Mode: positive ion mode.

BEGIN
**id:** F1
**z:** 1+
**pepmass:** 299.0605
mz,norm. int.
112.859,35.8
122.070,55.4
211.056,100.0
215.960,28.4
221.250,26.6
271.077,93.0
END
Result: Unknown. tR 23.7 min.

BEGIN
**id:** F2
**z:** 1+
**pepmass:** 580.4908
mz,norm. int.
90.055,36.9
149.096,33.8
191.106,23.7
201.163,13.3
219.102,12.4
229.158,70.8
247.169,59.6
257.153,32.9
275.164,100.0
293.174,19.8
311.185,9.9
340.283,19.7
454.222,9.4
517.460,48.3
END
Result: Best ion formula, uncertain: C35H66NO5+. tR 24.0 min.
Peak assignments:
- 90.055 = C3H8NO2+
- 149.096 = C10H13O+
- 191.106 = C12H15O2+
- 201.163 = C15H21+
- 219.102 = C13H15O3+
- 229.158 = C16H21O+
- 247.169 = C16H23O2+
- 257.153 = C17H21O2+
- 275.164 = C17H23O3+
- 293.174 = C17H25O4+
- 311.185 = C17H27O5+
- 340.283 = C20H38NO3+
- 517.460 = C34H61O3+

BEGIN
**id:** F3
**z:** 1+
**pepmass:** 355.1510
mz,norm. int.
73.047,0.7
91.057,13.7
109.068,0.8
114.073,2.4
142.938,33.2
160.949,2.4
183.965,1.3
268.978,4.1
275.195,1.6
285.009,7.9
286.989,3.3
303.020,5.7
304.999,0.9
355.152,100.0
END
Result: No confident match or formula. tR 24.2 min.

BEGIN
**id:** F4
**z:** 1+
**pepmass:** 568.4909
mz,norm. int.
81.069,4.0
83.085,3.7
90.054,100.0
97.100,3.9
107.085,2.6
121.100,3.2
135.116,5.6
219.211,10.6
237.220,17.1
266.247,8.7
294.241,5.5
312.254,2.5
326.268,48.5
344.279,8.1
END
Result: Composition C34H66NO5+; not identified further. Class: Carboxylic acids and derivatives. tR 24.3 min.
Peak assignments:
- 90.054 = C3H8NO2+
- 135.116 = C10H15+
- 219.211 = C16H27+
- 237.220 = C16H29O+
- 266.247 = C17H32NO+
- 326.268 = C19H36NO3+
- 344.279 = C19H38NO4+

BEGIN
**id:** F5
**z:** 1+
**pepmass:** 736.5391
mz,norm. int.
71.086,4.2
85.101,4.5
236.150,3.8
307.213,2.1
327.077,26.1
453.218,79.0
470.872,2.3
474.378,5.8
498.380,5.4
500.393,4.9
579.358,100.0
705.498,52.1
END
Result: No confident match or formula. tR 24.3 min.

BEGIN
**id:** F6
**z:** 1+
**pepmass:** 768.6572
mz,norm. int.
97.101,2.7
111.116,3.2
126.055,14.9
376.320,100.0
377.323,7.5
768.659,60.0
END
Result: Unknown. tR 24.6 min.

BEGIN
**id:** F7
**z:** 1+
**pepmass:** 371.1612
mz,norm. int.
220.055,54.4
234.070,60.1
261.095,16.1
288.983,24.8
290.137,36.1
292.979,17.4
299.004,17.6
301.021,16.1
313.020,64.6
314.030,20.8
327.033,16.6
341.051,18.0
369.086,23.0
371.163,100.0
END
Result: No annotation. tR 24.7 min.

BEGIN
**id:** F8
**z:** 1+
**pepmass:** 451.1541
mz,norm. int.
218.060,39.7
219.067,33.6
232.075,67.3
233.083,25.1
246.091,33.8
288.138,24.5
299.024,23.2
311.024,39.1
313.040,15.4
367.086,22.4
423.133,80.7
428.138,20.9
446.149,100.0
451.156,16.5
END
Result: Not annotated. tR 24.7 min.

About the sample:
Source given for the study: environmental samples
Mass spectrometer: LTQ Orbitrap Elite
Preparation in this study: 1 L bulk water filtered (0.2 um), dissolved organic matter extracted by solid phase extraction on PPL (200 mg); LTQ Orbitrap Elite LC-MS.
This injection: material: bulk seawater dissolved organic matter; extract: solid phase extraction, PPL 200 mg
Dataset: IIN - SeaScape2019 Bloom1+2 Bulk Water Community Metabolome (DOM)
